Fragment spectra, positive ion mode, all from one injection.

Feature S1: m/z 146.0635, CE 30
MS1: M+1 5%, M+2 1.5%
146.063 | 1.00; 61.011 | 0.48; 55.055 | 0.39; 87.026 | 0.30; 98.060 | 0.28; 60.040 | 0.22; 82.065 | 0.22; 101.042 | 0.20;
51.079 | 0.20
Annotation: Ion formula C6H12NOS+; adduct and structure open. Estimated probability 0.93. tR 21 s.
Peak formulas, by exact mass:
m/z 146.063 C6H12NOS+ precursor
m/z 101.042 C5H9S+ loss of CH3NO
m/z 98.060 C5H8NO+ loss of CH4S
m/z 87.026 C4H7S+ loss of C2H5NO
m/z 82.065 C5H8N+ loss of CH4OS
m/z 61.011 C2H5S+ loss of C4H7NO
m/z 55.055 C4H7+ loss of C2H5NOS
Possible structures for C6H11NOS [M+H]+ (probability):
5-methylsulfinylpentyl nitrile, C[S+]([O-])CCCCC#N, p=0.55
other, p=0.45

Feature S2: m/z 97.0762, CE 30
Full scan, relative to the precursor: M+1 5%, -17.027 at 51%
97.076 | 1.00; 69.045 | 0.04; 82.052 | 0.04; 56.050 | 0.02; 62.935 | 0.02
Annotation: Ion formula C5H9N2+; adduct and structure open. Estimated probability 0.99. tR 21 s.
Peak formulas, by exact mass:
m/z 97.076 C5H9N2+ precursor
m/z 69.045 C3H5N2+ loss of C2H4
m/z 56.050 C3H6N+ loss of C2H3N

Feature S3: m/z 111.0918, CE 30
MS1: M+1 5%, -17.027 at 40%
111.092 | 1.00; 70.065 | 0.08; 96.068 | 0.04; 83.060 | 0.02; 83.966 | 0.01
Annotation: Ion formula C6H11N2+; adduct and structure open. Estimated probability 0.99. tR 21 s.
Peak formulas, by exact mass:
m/z 111.092 C6H11N2+ precursor
m/z 83.060 C4H7N2+ loss of C2H4
m/z 70.065 C4H8N+ loss of C2H3N

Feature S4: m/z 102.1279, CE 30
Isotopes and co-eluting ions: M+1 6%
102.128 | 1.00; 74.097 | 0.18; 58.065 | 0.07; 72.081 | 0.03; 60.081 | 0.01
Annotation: C6H16N+; most likely C6H15N as [M+H]+. No structure assigned. Class: Organonitrogen compounds. Estimated probability 0.92. tR 22 s.
Peak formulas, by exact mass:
m/z 102.128 C6H16N+ precursor
m/z 74.097 C4H12N+ loss of C2H4
m/z 72.081 C4H10N+ loss of C2H6
m/z 60.081 C3H10N+ loss of C3H6
m/z 58.065 C3H8N+ loss of C3H8
Possible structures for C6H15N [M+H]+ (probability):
Triethylamine, CCN(CC)CC, p=0.45
other, p=0.55

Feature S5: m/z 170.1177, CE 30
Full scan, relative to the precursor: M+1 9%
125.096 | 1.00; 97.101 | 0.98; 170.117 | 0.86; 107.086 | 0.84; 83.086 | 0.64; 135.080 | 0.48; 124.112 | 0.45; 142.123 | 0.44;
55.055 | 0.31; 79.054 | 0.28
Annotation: Ion formula C9H16NO2+; adduct and structure open. Estimated probability 1.00. tR 23 s.
Peak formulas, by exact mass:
m/z 170.117 C9H16NO2+ precursor
m/z 142.123 C8H16NO+ loss of CO
m/z 135.080 C9H11O+ loss of H2O + NH3
m/z 125.096 C8H13O+ loss of CH3NO
m/z 124.112 C8H14N+ loss of CH2O2
m/z 107.086 C8H11+ loss of CH5NO2
m/z 97.101 C7H13+ loss of C2H3NO2
m/z 83.086 C6H11+ loss of C3H5NO2
m/z 79.054 C6H7+ loss of C3H9NO2
m/z 55.055 C4H7+

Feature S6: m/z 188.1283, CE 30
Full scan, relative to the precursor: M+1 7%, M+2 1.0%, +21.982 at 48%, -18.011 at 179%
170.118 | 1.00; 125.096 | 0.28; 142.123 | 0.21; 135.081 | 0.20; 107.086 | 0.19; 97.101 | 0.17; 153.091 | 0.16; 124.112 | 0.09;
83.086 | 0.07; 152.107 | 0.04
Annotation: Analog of Azelaic acid (O=C(O)CCCCCCCC(=O)O); mass difference -0.9840, +HN -O. That gives C9H17NO3 ([M+H]+). Probably O replaced by NH (such as acid to amide); the site is not known. The scaffold is a hypothesis. tR 23 s.
Peak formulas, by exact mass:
m/z 170.118 C9H16NO2+ loss of H2O
m/z 153.091 C9H13O2+ loss of H2O + NH3
m/z 152.107 C9H14NO+ loss of 2 H2O
m/z 142.123 C8H16NO+ loss of CH2O2
m/z 135.081 C9H11O+ loss of 2 H2O + NH3
m/z 125.096 C8H13O+ loss of CH5NO2
m/z 124.112 C8H14N+ loss of CH2O2 + H2O
m/z 107.086 C8H11+ loss of CH7NO3
m/z 97.101 C7H13+ loss of C2H5NO3
m/z 83.086 C6H11+

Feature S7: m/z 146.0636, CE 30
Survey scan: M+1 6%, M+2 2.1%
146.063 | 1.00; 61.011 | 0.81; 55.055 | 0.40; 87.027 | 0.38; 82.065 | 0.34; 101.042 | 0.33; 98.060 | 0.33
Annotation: Ion formula C6H12NOS+; adduct and structure open. Estimated probability 0.93. tR 24 s.
Peak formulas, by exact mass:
m/z 146.063 C6H12NOS+ precursor
m/z 101.042 C5H9S+ loss of CH3NO
m/z 98.060 C5H8NO+ loss of CH4S
m/z 87.027 C4H7S+ loss of C2H5NO
m/z 82.065 C5H8N+ loss of CH4OS
m/z 61.011 C2H5S+ loss of C4H7NO
m/z 55.055 C4H7+ loss of C2H5NOS

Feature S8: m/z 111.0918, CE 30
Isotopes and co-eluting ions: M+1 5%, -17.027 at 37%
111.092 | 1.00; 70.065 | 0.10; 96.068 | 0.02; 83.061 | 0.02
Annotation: Ion formula C6H11N2+; adduct and structure open. Estimated probability 0.99. tR 25 s.
Peak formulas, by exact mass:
m/z 111.092 C6H11N2+ precursor
m/z 83.061 C4H7N2+ loss of C2H4
m/z 70.065 C4H8N+ loss of C2H3N

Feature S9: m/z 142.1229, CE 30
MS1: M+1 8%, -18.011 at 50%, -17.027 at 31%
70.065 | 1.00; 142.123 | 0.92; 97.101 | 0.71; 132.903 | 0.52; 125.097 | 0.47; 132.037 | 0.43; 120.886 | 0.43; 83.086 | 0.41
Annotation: Ion formula C8H16NO+; adduct and structure open. Estimated probability 1.00. tR 25 s.
Peak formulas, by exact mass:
m/z 142.123 C8H16NO+ precursor
m/z 125.097 C8H13O+ loss of NH3
m/z 97.101 C7H13+ loss of CH3NO
m/z 83.086 C6H11+ loss of C2H5NO
m/z 70.065 C4H8N+ loss of C4H8O
Possible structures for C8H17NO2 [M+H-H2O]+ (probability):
Pregabalin, CC(C)CC(CN)CC(=O)O, p=0.18
3-aminooctanoic acid, CCCCCC(N)CC(=O)O, p=0.03
other, p=0.79

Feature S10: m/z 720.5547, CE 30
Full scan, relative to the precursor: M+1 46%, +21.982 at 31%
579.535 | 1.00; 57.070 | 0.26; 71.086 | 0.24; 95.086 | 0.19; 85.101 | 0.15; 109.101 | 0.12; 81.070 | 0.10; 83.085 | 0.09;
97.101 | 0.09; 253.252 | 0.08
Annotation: phosphatidylethanolamine; PE 34:0; C39H78NO8P; [M+H]+. tR 26 s.
Peak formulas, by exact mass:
m/z 579.535 C37H71O4+
m/z 109.101 C8H13+
m/z 97.101 C7H13+
m/z 95.086 C7H11+
m/z 85.101 C6H13+
m/z 83.085 C6H11+
m/z 81.070 C6H9+
m/z 71.086 C5H11+
m/z 57.070 C4H9+

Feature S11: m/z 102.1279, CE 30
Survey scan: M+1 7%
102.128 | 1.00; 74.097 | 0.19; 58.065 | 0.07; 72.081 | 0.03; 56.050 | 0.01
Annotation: C6H16N+; most likely C6H15N as [M+H]+. No structure assigned. Class: Organonitrogen compounds. Estimated probability 0.92. tR 26 s.
Peak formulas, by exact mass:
m/z 102.128 C6H16N+ precursor
m/z 74.097 C4H12N+ loss of C2H4
m/z 72.081 C4H10N+ loss of C2H6
m/z 58.065 C3H8N+ loss of C3H8
Possible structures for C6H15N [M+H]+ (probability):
Triethylamine, CCN(CC)CC, p=0.45
other, p=0.55

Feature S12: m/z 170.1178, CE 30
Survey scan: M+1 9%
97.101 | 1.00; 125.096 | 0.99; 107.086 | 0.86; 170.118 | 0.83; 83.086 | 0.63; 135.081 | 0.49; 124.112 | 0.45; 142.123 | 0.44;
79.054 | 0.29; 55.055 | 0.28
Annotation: Ion formula C9H16NO2+; adduct and structure open. Estimated probability 1.00. tR 26 s.
Peak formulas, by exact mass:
m/z 170.118 C9H16NO2+ precursor
m/z 142.123 C8H16NO+ loss of CO
m/z 135.081 C9H11O+ loss of H2O + NH3
m/z 125.096 C8H13O+ loss of CH3NO
m/z 124.112 C8H14N+ loss of CH2O2
m/z 107.086 C8H11+ loss of CH5NO2
m/z 97.101 C7H13+ loss of C2H3NO2
m/z 83.086 C6H11+ loss of C3H5NO2
m/z 79.054 C6H7+ loss of C3H9NO2
m/z 55.055 C4H7+

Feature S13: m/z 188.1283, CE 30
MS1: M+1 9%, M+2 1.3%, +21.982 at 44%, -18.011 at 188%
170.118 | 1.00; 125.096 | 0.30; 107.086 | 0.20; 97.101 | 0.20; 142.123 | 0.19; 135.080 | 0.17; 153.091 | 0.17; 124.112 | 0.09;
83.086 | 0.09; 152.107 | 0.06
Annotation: C9H18NO3+; most likely C9H17NO3 as [M+H]+. No structure assigned. Class: Fatty Acyls. Estimated probability 0.98. tR 26 s.
Peak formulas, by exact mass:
m/z 170.118 C9H16NO2+ loss of H2O
m/z 153.091 C9H13O2+ loss of H2O + NH3
m/z 152.107 C9H14NO+ loss of 2 H2O
m/z 142.123 C8H16NO+ loss of CH2O2
m/z 135.080 C9H11O+ loss of 2 H2O + NH3
m/z 125.096 C8H13O+ loss of CH5NO2
m/z 124.112 C8H14N+ loss of CH2O2 + H2O
m/z 107.086 C8H11+ loss of CH7NO3
m/z 97.101 C7H13+ loss of C2H5NO3
m/z 83.086 C6H11+
Possible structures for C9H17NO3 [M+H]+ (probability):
9-amino-9-oxononanoic acid, NC(=O)CCCCCCCC(=O)O, p=0.35
8-amino-7-oxononanoic acid, CC(N)C(=O)CCCCCC(=O)O, p=0.07
8-amino-2-methyl-8-oxooctanoic acid, CC(CCCCCC(N)=O)C(=O)O, p=0.05
other, p=0.53

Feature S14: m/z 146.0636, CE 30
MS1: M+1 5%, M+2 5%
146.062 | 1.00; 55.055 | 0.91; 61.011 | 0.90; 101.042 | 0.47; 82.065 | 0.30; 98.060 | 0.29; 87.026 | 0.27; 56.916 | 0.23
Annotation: Ion formula C6H12NOS+; adduct and structure open. Class: Sulfoxides. Estimated probability 1.00. tR 27 s.
Peak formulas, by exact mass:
m/z 146.062 C6H12NOS+ precursor
m/z 101.042 C5H9S+ loss of CH3NO
m/z 98.060 C5H8NO+ loss of CH4S
m/z 87.026 C4H7S+ loss of C2H5NO
m/z 82.065 C5H8N+ loss of CH4OS
m/z 61.011 C2H5S+ loss of C4H7NO
m/z 55.055 C4H7+ loss of C2H5NOS

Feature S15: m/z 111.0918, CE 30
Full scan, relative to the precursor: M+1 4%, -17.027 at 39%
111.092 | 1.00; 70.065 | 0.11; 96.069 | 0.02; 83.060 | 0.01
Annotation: Ion formula C6H11N2+; adduct and structure open. Estimated probability 0.99. tR 28 s.
Peak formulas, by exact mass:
m/z 111.092 C6H11N2+ precursor
m/z 83.060 C4H7N2+ loss of C2H4
m/z 70.065 C4H8N+ loss of C2H3N

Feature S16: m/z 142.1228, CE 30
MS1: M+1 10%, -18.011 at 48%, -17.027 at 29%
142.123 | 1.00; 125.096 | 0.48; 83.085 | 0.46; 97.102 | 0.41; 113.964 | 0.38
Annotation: Ion formula C8H16NO+; adduct and structure open. Estimated probability 0.99. tR 28 s.
Peak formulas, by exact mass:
m/z 142.123 C8H16NO+ precursor
m/z 125.096 C8H13O+ loss of NH3
m/z 97.102 C7H13+ loss of CH3NO
m/z 83.085 C6H11+ loss of C2H5NO

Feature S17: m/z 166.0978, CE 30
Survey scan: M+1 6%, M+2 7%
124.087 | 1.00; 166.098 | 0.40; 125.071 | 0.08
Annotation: C8H12N3O+; most likely C8H11N3O as [M+H]+. No structure assigned. Class: Organonitrogen compounds. Estimated probability 0.98. tR 29 s.
Peak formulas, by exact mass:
m/z 166.098 C8H12N3O+ precursor
m/z 125.071 C6H9N2O+ loss of C2H3N
m/z 124.087 C6H10N3+ loss of C2H2O

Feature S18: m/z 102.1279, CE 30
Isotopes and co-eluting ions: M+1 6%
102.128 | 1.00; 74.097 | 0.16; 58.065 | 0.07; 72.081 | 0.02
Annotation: C6H16N+; most likely C6H15N as [M+H]+. No structure assigned. Class: Organonitrogen compounds. Estimated probability 0.92. tR 29 s.
Peak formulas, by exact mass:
m/z 102.128 C6H16N+ precursor
m/z 74.097 C4H12N+ loss of C2H4
m/z 72.081 C4H10N+ loss of C2H6
m/z 58.065 C3H8N+ loss of C3H8
Possible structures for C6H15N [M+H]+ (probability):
Triethylamine, CCN(CC)CC, p=0.45
other, p=0.55

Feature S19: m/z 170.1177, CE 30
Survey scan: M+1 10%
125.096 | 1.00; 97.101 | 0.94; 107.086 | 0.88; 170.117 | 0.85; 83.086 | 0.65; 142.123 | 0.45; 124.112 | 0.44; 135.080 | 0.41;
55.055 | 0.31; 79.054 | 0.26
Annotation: Ion formula C9H16NO2+; adduct and structure open. Estimated probability 1.00. tR 29 s.
Peak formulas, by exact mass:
m/z 170.117 C9H16NO2+ precursor
m/z 142.123 C8H16NO+ loss of CO
m/z 135.080 C9H11O+ loss of H2O + NH3
m/z 125.096 C8H13O+ loss of CH3NO
m/z 124.112 C8H14N+ loss of CH2O2
m/z 107.086 C8H11+ loss of CH5NO2
m/z 97.101 C7H13+ loss of C2H3NO2
m/z 83.086 C6H11+ loss of C3H5NO2
m/z 79.054 C6H7+ loss of C3H9NO2
m/z 55.055 C4H7+

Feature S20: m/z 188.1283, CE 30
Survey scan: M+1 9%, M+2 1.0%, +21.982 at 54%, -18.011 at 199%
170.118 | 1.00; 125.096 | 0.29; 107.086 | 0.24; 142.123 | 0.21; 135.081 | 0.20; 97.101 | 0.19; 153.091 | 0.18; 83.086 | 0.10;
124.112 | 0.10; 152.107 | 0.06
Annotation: Level 3: related to the [M+H]+ ion of Azelaic acid, O=C(O)CCCCCCCC(=O)O, with +HN -O (-0.9840 Da). Formula C9H17NO3, [M+H]+. Likely change: O replaced by NH (such as acid to amide). The formula is firmer than the structure. tR 30 s.
Peak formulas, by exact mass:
m/z 170.118 C9H16NO2+ loss of H2O
m/z 153.091 C9H13O2+ loss of H2O + NH3
m/z 152.107 C9H14NO+ loss of 2 H2O
m/z 142.123 C8H16NO+ loss of CH2O2
m/z 135.081 C9H11O+ loss of 2 H2O + NH3
m/z 125.096 C8H13O+ loss of CH5NO2
m/z 124.112 C8H14N+ loss of CH2O2 + H2O
m/z 107.086 C8H11+ loss of CH7NO3
m/z 97.101 C7H13+ loss of C2H5NO3
m/z 83.086 C6H11+

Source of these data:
Organism: Arabidopsis thaliana
MS platform: Thermo Q Exactive HF hybrid Orbitrap
Method: HILIC amide, positive mode
Material: plant tissue
Data set: Arabidopsis Nit1 knockout metabolomics
Repository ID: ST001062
